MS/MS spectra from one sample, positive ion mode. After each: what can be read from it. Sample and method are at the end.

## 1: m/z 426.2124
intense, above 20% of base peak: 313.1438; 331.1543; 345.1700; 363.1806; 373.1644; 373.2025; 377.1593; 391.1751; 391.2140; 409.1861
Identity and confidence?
C21H32NO8+; most likely C21H28O8 as [M+NH4]+. No structure assigned. It comes off at 441 s.
Peak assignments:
313.1438 = C19H21O4+
331.1543 = C19H23O5+ (loss of C2H9NO3)
345.1700 = C20H25O5+ (loss of CH7NO3)
363.1806 = C20H27O6+ (loss of CH5NO2)
373.1644 = C21H25O6+ (loss of 2 H2O + NH3)
377.1593 = C20H25O7+ (loss of CH7NO)
391.1751 = C21H27O7+ (loss of H2O + NH3)
409.1861 = C21H29O8+ (loss of NH3)

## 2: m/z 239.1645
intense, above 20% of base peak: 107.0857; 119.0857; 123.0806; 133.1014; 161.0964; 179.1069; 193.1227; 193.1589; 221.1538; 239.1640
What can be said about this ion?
Ion formula C14H23O3+; adduct and structure open. It comes off at 442 s.
Peak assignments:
107.0857 = C8H11+
119.0857 = C9H11+
123.0806 = C8H11O+
133.1014 = C10H13+
161.0964 = C11H13O+ (loss of C3H10O2)
179.1069 = C11H15O2+ (loss of C3H8O)
193.1227 = C12H17O2+ (loss of C2H6O)
193.1589 = C13H21O+ (loss of CH2O2)
221.1538 = C14H21O2+ (loss of H2O)
239.1640 = C14H23O3+ precursor

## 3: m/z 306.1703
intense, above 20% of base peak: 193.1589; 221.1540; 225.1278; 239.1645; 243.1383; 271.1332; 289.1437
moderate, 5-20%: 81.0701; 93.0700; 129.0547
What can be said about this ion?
C17H24NO4+; most likely C17H20O4 as [M+NH4]+. No structure assigned. It comes off at 438 s.
Peak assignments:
81.0701 = C6H9+
93.0700 = C7H9+
129.0547 = C6H9O3+
193.1589 = C13H21O+
221.1540 = C14H21O2+ (loss of C3H3NO2)
225.1278 = C16H17O+ (loss of CH7NO3)
239.1645 = C14H23O3+ (loss of C3HNO)
243.1383 = C16H19O2+ (loss of CH5NO2)
271.1332 = C17H19O3+ (loss of H2O + NH3)
289.1437 = C17H21O4+ (loss of NH3)

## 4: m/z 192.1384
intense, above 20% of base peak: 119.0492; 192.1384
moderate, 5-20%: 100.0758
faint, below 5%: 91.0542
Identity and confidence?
Best structure, with high confidence: DEET, CCN(CC)C(=O)c1cccc(C)c1 (C12H17NO, [M+H]+). Class: Benzene and substituted derivatives. It comes off at 450 s.
Structure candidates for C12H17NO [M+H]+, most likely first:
0.94 DEET, CCN(CC)C(=O)c1cccc(C)c1
0.06 other
Peak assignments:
100.0758 = C5H10NO+ (loss of C7H8)
119.0492 = C8H7O+ (loss of C4H11N)
192.1384 = C12H18NO+ precursor

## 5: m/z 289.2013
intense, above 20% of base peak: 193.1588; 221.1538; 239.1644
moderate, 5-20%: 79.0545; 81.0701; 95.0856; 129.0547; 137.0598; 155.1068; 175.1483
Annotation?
C15H29O5+; most likely C15H28O5 as [M+H]+. No structure assigned. It comes off at 439 s.
Peak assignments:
79.0545 = C6H7+
81.0701 = C6H9+
95.0856 = C7H11+
129.0547 = C6H9O3+
137.0598 = C8H9O2+
155.1068 = C9H15O2+
175.1483 = C13H19+
193.1588 = C13H21O+ (loss of C2H8O4)
221.1538 = C14H21O2+ (loss of CH8O3)
239.1644 = C14H23O3+ (loss of CH6O2)

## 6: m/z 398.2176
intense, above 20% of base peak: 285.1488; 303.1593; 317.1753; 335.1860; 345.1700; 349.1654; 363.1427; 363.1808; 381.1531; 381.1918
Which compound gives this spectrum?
C20H32NO7+; most likely C20H28O7 as [M+NH4]+. No structure assigned. It comes off at 443 s.
Peak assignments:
285.1488 = C18H21O3+
303.1593 = C18H23O4+ (loss of C2H9NO3)
317.1753 = C19H25O4+ (loss of CH7NO3)
335.1860 = C19H27O5+ (loss of CH5NO2)
345.1700 = C20H25O5+ (loss of 2 H2O + NH3)
349.1654 = C19H25O6+ (loss of CH7NO)
363.1808 = C20H27O6+ (loss of H2O + NH3)
381.1918 = C20H29O7+ (loss of NH3)

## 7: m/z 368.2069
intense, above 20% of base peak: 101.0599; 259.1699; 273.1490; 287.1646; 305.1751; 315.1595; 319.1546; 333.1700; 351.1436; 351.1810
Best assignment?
C19H30NO6+; most likely C19H26O6 as [M+NH4]+. No structure assigned. It comes off at 447 s.
Peak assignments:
101.0599 = C5H9O2+
259.1699 = C17H23O2+
273.1490 = C17H21O3+ (loss of C2H9NO3)
287.1646 = C18H23O3+ (loss of CH7NO3)
305.1751 = C18H25O4+ (loss of CH5NO2)
315.1595 = C19H23O4+ (loss of 2 H2O + NH3)
319.1546 = C18H23O5+ (loss of CH7NO)
333.1700 = C19H25O5+ (loss of H2O + NH3)
351.1810 = C19H27O6+ (loss of NH3)

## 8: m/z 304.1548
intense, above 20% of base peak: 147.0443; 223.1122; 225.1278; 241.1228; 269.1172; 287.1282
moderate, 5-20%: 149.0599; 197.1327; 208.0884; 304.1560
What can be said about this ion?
C17H22NO4+; most likely C17H18O4 as [M+NH4]+. No structure assigned. It comes off at 443 s.
Peak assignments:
147.0443 = C9H7O2+
149.0599 = C9H9O2+
197.1327 = C15H17+
223.1122 = C16H15O+ (loss of CH7NO3)
225.1278 = C16H17O+ (loss of CH5NO3)
241.1228 = C16H17O2+ (loss of CH5NO2)
269.1172 = C17H17O3+ (loss of H2O + NH3)
287.1282 = C17H19O4+ (loss of NH3)
304.1560 = C17H22NO4+ precursor

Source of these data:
Source given for the study: environmental samples
Mass spectrometer: Q Exactive
Study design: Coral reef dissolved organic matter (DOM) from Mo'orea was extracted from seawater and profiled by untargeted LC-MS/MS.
Method: Q Exactive LC-MS/MS, PPL extract
Material: seawater DOM (PPL extract)
Setting: coral reef, Mo'orea
Title: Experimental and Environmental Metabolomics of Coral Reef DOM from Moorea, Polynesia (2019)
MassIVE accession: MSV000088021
